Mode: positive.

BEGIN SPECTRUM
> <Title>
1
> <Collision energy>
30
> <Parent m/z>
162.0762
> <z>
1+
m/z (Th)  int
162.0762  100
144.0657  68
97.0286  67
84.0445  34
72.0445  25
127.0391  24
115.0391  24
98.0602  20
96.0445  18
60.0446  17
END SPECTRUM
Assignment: [M+H-H2O]+ of Glucosamine (C6H13NO5); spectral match. NC1C(O)OC(CO)C(O)C1O The spectrum does not separate it from 2-amino-3,4,5,6-tetrahydroxyhexanal (NC(C=O)C(O)C(O)C(O)CO). Observed at 514 s.
Peak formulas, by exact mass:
162.0762: precursor
144.0657: C6H10NO3+ (loss of H2O)
127.0391: C6H7O3+ (loss of H2O + NH3)
115.0391: C5H7O3+ (loss of CH5NO)
98.0602: C5H8NO+ (loss of CH2O2 + H2O)
97.0286: C5H5O2+ (loss of CH7NO2)
96.0445: C5H6NO+ (loss of CH6O3)
84.0445: C4H6NO+ (loss of C2H6O3)
72.0445: C3H6NO+ (loss of C3H6O3)
60.0446: C2H6NO+

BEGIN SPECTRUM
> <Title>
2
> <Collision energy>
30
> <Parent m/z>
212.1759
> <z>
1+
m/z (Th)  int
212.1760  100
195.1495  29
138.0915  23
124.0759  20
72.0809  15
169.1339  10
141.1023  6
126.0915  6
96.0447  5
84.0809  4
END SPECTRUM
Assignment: Level 3: related to the [M+H]+ ion of a known compound, CCCC(=O)NCCCCNCCCN, with -H4 (-4.0313 Da). 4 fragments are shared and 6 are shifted. That gives C11H21N3O ([M+H]+). Treat the relationship as a lead only. Observed at 516 s.
Peak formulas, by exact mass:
212.1760: precursor
195.1495: C11H19N2O+ (loss of NH3)
141.1023: C7H13N2O+ (loss of C4H9N)
138.0915: C8H12NO+ (loss of C3H10N2)
126.0915: C7H12NO+ (loss of C4H10N2)
124.0759: C7H10NO+ (loss of C4H12N2)
96.0447: C5H6NO+
84.0809: C5H10N+
72.0809: C4H10N+

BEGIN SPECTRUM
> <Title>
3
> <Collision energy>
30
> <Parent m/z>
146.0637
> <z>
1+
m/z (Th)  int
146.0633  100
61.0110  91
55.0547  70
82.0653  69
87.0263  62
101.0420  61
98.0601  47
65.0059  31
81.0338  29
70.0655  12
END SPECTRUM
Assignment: The ion is C6H12NOS+. Observed at 515 s.
Peak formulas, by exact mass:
146.0633: precursor
101.0420: C5H9S+ (loss of CH3NO)
98.0601: C5H8NO+ (loss of CH4S)
87.0263: C4H7S+ (loss of C2H5NO)
82.0653: C5H8N+ (loss of CH4OS)
81.0338: C5H5O+ (loss of CH7NS)
70.0655: C4H8N+ (loss of C2H4OS)
65.0059: CH5OS+ (loss of C5H7N)
61.0110: C2H5S+ (loss of C4H7NO)
55.0547: C4H7+ (loss of C2H5NOS)

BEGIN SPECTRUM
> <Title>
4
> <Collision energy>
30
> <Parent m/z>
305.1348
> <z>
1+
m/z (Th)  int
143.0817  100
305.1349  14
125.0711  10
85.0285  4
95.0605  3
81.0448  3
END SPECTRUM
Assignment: Likely formula C12H20N2O7 ([M+H]+, ion C12H21N2O7+). Observed at 515 s.
Peak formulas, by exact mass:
305.1349: precursor
143.0817: C6H11N2O2+
125.0711: C6H9N2O+
85.0285: C4H5O2+

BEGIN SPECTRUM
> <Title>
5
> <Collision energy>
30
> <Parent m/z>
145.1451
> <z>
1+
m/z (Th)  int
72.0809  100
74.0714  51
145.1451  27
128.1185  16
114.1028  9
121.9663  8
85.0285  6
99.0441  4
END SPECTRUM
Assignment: Likely formula C6H16N4 ([M+H]+, ion C6H17N4+). Likely class: Organonitrogen compounds. Observed at 516 s.
Structure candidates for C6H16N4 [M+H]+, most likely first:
N6-Methylagmatine, CNC(=N)NCCCCN, p=0.34
not listed, p=0.66
Peak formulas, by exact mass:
145.1451: precursor
128.1185: C6H14N3+ (loss of NH3)
114.1028: C5H12N3+ (loss of CH5N)
72.0809: C4H10N+ (loss of C2H7N3)

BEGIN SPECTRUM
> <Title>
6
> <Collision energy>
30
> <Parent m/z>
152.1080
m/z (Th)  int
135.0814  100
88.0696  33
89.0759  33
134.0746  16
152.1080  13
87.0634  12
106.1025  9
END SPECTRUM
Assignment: Not annotated. Observed at 516 s.

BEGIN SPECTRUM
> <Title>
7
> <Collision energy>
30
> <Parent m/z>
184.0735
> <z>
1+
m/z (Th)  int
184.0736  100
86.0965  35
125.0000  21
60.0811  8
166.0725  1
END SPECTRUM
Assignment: The ion is C5H15NO4P+. Observed at 515 s.
Peak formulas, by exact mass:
184.0736: precursor
125.0000: C2H6O4P+ (loss of C3H9N)
86.0965: C5H12N+ (loss of H3PO4)
60.0811: C3H10N+

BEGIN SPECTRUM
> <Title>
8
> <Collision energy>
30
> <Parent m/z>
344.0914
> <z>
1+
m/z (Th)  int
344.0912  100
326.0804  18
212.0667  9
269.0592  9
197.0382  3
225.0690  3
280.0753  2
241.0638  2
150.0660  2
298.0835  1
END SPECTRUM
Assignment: Ion formula probably C13H18N3O6S+. Observed at 514 s.
Peak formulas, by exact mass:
344.0912: precursor
326.0804: C13H16N3O5S+ (loss of H2O)
280.0753: C12H14N3O3S+ (loss of CH2O2 + H2O)
269.0592: C11H13N2O4S+ (loss of C2H5NO2)
241.0638: C10H13N2O3S+
225.0690: C10H13N2O2S+
212.0667: C8H10N3O4+
197.0382: C8H9N2O2S+
150.0660: C7H8N3O+

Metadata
Organism: Arabidopsis thaliana
Acquired on: Thermo Q Exactive HF hybrid Orbitrap
Method: HILIC amide, positive mode
Material: plant tissue
Data set: Arabidopsis Nit1 knockout metabolomics
Accession: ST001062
